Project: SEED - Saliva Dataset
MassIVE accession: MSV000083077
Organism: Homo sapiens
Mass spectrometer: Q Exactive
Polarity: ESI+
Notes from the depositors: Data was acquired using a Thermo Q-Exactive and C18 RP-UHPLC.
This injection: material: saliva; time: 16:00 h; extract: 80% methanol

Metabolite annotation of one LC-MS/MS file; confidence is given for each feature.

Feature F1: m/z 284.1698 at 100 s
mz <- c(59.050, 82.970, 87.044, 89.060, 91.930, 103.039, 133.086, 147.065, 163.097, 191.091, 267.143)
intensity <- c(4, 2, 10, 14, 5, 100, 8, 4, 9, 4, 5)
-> C11H26NO7+; most likely C11H22O7 as [M+NH4]+. No structure assigned. Likely class: Carboxylic acids and derivatives.
Fragment ions: m/z 267.143 C11H23O7+ loss of NH3; m/z 163.097 C7H15O4+ loss of C4H11NO3; m/z 147.065 C6H11O4+ loss of C5H15NO3; m/z 133.086 C6H13O3+ loss of C5H13NO4; m/z 103.039 C4H7O3+ loss of C7H19NO4; m/z 89.060 C4H9O2+ loss of C7H17NO5; m/z 87.044 C4H7O2+ loss of C7H19NO5

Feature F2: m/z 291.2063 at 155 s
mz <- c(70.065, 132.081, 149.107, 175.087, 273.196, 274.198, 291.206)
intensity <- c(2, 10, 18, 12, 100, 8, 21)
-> C17H27N2O2+; most likely C17H26N2O2 as [M+H]+. No structure assigned. Likely class: Pyridines and derivatives.
Fragment ions: m/z 291.206 C17H27N2O2+ (precursor); m/z 273.196 C17H25N2O+ loss of H2O; m/z 175.087 C10H11N2O+ loss of C7H16O; m/z 149.107 C9H13N2+ loss of C8H14O2; m/z 132.081 C9H10N+ loss of C8H17NO2

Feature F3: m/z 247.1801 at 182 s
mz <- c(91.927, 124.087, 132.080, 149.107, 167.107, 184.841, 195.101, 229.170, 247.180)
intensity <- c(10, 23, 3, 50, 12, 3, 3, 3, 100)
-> C15H23N2O+; most likely C15H22N2O as [M+H]+. No structure assigned. Likely class: Pyridines and derivatives.
Fragment ions: m/z 247.180 C15H23N2O+ (precursor); m/z 229.170 C15H21N2+ loss of H2O; m/z 149.107 C9H13N2+ loss of C6H10O; m/z 132.080 C9H10N+ loss of C6H13NO
Chance of each structure for C15H22N2O [M+H]+: 0.44 CCCCCC(=O)N1CCCC1c1cccnc1; 0.05 CC(C)CCC(=O)N1CCCC1c1cccnc1 (in silico); 0.51 not listed

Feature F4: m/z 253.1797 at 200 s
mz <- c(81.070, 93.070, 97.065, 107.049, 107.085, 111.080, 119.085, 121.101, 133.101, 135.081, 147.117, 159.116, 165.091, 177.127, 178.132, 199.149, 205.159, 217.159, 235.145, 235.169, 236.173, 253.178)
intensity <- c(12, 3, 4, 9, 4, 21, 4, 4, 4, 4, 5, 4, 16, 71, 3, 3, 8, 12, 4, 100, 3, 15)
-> C15H25O3+; most likely C15H24O3 as [M+H]+. No structure assigned.
Fragment ions: m/z 253.178 C15H25O3+ (precursor); m/z 235.169 C15H23O2+ loss of H2O; m/z 217.159 C15H21O+ loss of 2 H2O; m/z 205.159 C14H21O+ loss of CH4O2; m/z 177.127 C12H17O+ loss of C3H8O2; m/z 165.091 C10H13O2+ loss of C5H12O; m/z 159.116 C12H15+ loss of C3H10O3; m/z 147.117 C11H15+ loss of C4H10O3; m/z 135.081 C9H11O+ loss of C6H14O2; m/z 121.101 C9H13+ loss of C6H12O3; m/z 119.085 C9H11+ loss of C6H14O3; m/z 111.080 C7H11O+ loss of C8H14O2; m/z 107.049 C7H7O+ loss of C8H18O2; m/z 81.070 C6H9+ loss of C9H16O3

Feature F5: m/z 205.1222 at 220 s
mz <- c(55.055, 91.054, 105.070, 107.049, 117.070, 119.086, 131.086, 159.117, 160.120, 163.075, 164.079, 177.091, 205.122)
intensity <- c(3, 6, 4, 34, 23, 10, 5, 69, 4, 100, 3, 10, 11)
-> Best structure, with high confidence: 2-Hydroxyibuprofen, CC(C(=O)O)c1ccc(CC(C)(C)O)cc1 (C13H18O3, [M+H-H2O]+). Likely class: Phenylpropanoic acids.
Fragment ions: m/z 205.122 C13H17O2+ (precursor); m/z 177.091 C11H13O2+ loss of C2H4; m/z 163.075 C10H11O2+ loss of C3H6; m/z 159.117 C12H15+ loss of CH2O2; m/z 131.086 C10H11+ loss of C3H6O2; m/z 119.086 C9H11+ loss of C4H6O2; m/z 117.070 C9H9+ loss of C4H8O2; m/z 107.049 C7H7O+ loss of C6H10O; m/z 105.070 C8H9+ loss of C5H8O2; m/z 91.054 C7H7+ benzyl/tropylium
Chance of each structure for C13H18O3 [M+H-H2O]+: 0.93 2-Hydroxyibuprofen, CC(C(=O)O)c1ccc(CC(C)(C)O)cc1; 0.03 1-Hydroxyibuprofen, CC(C(=O)O)c1ccc(C(O)C(C)C)cc1; 0.04 not listed

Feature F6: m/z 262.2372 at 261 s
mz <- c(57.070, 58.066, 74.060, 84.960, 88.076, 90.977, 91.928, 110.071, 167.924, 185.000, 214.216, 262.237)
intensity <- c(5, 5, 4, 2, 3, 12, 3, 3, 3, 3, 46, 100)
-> Composition C14H32NO3+; not identified further. Likely class: Organonitrogen compounds.
Fragment ions: m/z 262.237 C14H32NO3+ (precursor); m/z 214.216 C13H28NO+ loss of CH4O2; m/z 88.076 C4H10NO+ loss of C10H22O2; m/z 74.060 C3H8NO+ loss of C11H24O2; m/z 58.066 C3H8N+; m/z 57.070 C4H9+
Chance of each structure for C14H32NO3 [M]+: 0.15 CCCCCCCCCC[N+](O)(CCO)CCO (in silico); 0.85 not listed

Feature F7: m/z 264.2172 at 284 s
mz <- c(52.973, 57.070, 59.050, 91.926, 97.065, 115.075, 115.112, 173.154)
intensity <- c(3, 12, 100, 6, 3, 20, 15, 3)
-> C13H30NO4+; most likely C13H26O4 as [M+NH4]+. No structure assigned.
Fragment ions: m/z 115.112 C7H15O+ loss of C6H15NO3; m/z 115.075 C6H11O2+ loss of C7H19NO2; m/z 59.050 C3H7O+; m/z 57.070 C4H9+

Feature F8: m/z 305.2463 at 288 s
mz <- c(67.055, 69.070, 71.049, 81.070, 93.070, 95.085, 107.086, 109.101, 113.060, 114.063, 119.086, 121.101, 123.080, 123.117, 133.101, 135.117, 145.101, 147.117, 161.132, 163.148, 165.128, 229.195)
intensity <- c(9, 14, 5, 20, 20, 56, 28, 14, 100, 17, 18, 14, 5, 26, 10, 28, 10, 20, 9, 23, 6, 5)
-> C20H33O2+; most likely C20H32O2 as [M+H]+. No structure assigned.
Fragment ions: m/z 229.195 C17H25+ loss of C3H8O2; m/z 165.128 C11H17O+ loss of C9H16O; m/z 163.148 C12H19+ loss of C8H14O2; m/z 161.132 C12H17+ loss of C8H16O2; m/z 147.117 C11H15+ loss of C9H18O2; m/z 145.101 C11H13+ loss of C9H20O2; m/z 135.117 C10H15+ loss of C10H18O2; m/z 133.101 C10H13+ loss of C10H20O2; m/z 123.117 C9H15+ loss of C11H18O2; m/z 123.080 C8H11O+ loss of C12H22O; m/z 121.101 C9H13+ loss of C11H20O2; m/z 119.086 C9H11+ loss of C11H22O2; m/z 113.060 C6H9O2+ loss of C14H24; m/z 109.101 C8H13+ loss of C12H20O2; m/z 107.086 C8H11+ loss of C12H22O2; m/z 95.085 C7H11+; m/z 93.070 C7H9+; m/z 81.070 C6H9+; m/z 71.049 C4H7O+; m/z 69.070 C5H9+; m/z 67.055 C5H7+

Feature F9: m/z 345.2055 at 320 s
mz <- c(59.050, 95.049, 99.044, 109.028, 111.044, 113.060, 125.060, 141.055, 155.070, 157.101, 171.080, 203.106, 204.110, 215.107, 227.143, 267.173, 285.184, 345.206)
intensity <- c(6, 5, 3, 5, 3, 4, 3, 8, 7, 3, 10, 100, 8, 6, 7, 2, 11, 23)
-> C21H29O4+; most likely C21H28O4 as [M+H]+. No structure assigned. Likely class: Prenol lipids.
Fragment ions: m/z 345.206 C21H29O4+ (precursor); m/z 285.184 C19H25O2+ loss of C2H4O2; m/z 227.143 C16H19O+ loss of C5H10O3; m/z 215.107 C14H15O2+ loss of C7H14O2; m/z 203.106 C13H15O2+ loss of C8H14O2; m/z 171.080 C12H11O+ loss of C9H18O3; m/z 155.070 C8H11O3+ loss of C13H18O; m/z 141.055 C7H9O3+; m/z 109.028 C6H5O2+; m/z 95.049 C6H7O+; m/z 59.050 C3H7O+
Chance of each structure for C21H28O4 [M+H]+: 0.38 Methyl 15-hydroxy-7-oxodehydroabietate, COC(=O)C1(C)CCCC2(C)c3ccc(C(C)(C)O)cc3C(=O)CC12; 0.27 COC(=O)C1(C)CCCC2(C)c3cc(OC)c(C(C)=O)cc3CCC12; 0.05 COC(=O)C1(C)CCCC2(C)c3cc(O)c(C(C)C)cc3C(=O)CC12; 0.30 not listed

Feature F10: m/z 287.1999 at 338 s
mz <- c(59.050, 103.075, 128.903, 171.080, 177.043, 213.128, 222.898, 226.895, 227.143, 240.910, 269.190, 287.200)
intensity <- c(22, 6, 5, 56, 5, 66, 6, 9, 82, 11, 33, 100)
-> C19H27O2+; most likely C19H26O2 as [M+H]+. No structure assigned. Likely class: Prenol lipids.
Fragment ions: m/z 287.200 C19H27O2+ (precursor); m/z 269.190 C19H25O+ loss of H2O; m/z 227.143 C16H19O+ loss of C3H8O; m/z 213.128 C15H17O+ loss of C4H10O; m/z 171.080 C12H11O+ loss of C7H16O; m/z 103.075 C5H11O2+ loss of C14H16; m/z 59.050 C3H7O+
Chance of each structure for C19H26O2 [M+H]+: 0.40 19-Nor-4-hydroxyabieta-8,11,13-trien-7-one, CC(C)c1ccc2c(c1)C(=O)CC1C(C)(O)CCCC21C; 0.10 1,12-dihydroxy-20-norabieta-5(10),8,11,13-tetraene, CC(C)c1cc2c(cc1O)C1=C(CC2)C(C)(C)CCC1O; 0.06 COc1cc2c(cc1C(C)C)C=C1C(C)(O)CCCC12C; 0.44 not listed

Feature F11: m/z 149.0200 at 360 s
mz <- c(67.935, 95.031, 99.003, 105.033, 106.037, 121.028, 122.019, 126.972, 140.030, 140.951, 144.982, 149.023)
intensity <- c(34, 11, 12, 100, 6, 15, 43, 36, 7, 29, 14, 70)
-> No annotation.

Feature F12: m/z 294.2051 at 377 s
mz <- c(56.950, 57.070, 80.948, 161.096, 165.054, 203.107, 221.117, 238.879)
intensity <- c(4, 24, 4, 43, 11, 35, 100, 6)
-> Composition C17H28NO3+; not identified further. Likely class: Benzene and substituted derivatives.
Fragment ions: m/z 221.117 C13H17O3+ loss of C4H11N; m/z 165.054 C9H9O3+ loss of C8H19N; m/z 161.096 C11H13O+ loss of C6H15NO2; m/z 57.070 C4H9+

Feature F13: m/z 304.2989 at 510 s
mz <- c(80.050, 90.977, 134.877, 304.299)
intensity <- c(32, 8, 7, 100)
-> Composition C21H38N+; not identified further. Likely class: Pyridines and derivatives.
Fragment ions: m/z 304.299 C21H38N+ (precursor); m/z 80.050 C5H6N+

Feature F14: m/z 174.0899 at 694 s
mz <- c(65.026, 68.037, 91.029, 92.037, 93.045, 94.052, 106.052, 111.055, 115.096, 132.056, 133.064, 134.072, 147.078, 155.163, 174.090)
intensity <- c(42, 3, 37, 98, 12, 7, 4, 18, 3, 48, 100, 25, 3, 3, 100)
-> Unassigned.

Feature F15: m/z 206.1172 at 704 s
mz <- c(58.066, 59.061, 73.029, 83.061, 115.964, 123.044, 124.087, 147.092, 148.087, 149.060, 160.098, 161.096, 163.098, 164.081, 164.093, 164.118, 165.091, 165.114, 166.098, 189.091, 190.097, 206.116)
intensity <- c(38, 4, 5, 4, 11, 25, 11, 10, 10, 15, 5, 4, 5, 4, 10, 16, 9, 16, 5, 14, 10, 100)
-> Composition C12H16NO2+; not identified further.
Fragment ions: m/z 206.116 C12H16NO2+ (precursor); m/z 189.091 C12H13O2+ loss of NH3; m/z 165.091 C10H13O2+ loss of C2H3N; m/z 161.096 C11H13O+ loss of CH3NO; m/z 149.060 C9H9O2+ loss of C3H7N; m/z 123.044 C7H7O2+ loss of C5H9N; m/z 73.029 C3H5O2+ loss of C9H11N; m/z 58.066 C3H8N+ loss of C9H8O2

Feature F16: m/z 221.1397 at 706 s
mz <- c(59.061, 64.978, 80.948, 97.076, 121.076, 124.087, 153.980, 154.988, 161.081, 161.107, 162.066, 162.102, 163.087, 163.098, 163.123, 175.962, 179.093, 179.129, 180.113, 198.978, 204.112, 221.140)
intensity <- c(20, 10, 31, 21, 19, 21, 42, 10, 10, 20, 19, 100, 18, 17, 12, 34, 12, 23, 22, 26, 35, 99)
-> Composition C11H17N4O+; not identified further. Another ion of the same compound would help confirm this.
Fragment ions: m/z 221.140 C11H17N4O+ (precursor); m/z 204.112 C11H14N3O+ loss of NH3; m/z 180.113 C9H14N3O+ loss of C2H3N; m/z 179.129 C9H15N4+ loss of C2H2O; m/z 179.093 C8H11N4O+ loss of C3H6; m/z 163.123 C10H15N2+ loss of CH2N2O; m/z 163.098 C8H11N4+ loss of C3H6O; m/z 163.087 C9H11N2O+ loss of C2H6N2; m/z 162.102 C9H12N3+ loss of C2H5NO; m/z 162.066 C8H8N3O+ loss of C3H9N; m/z 161.107 C10H13N2+ loss of CH4N2O; m/z 161.081 C8H9N4+ loss of C3H8O; m/z 124.087 C6H10N3+ loss of C5H7NO; m/z 121.076 C7H9N2+ loss of C4H8N2O; m/z 97.076 C5H9N2+ loss of C6H8N2O; m/z 59.061 C2H7N2+ loss of C9H10N2O
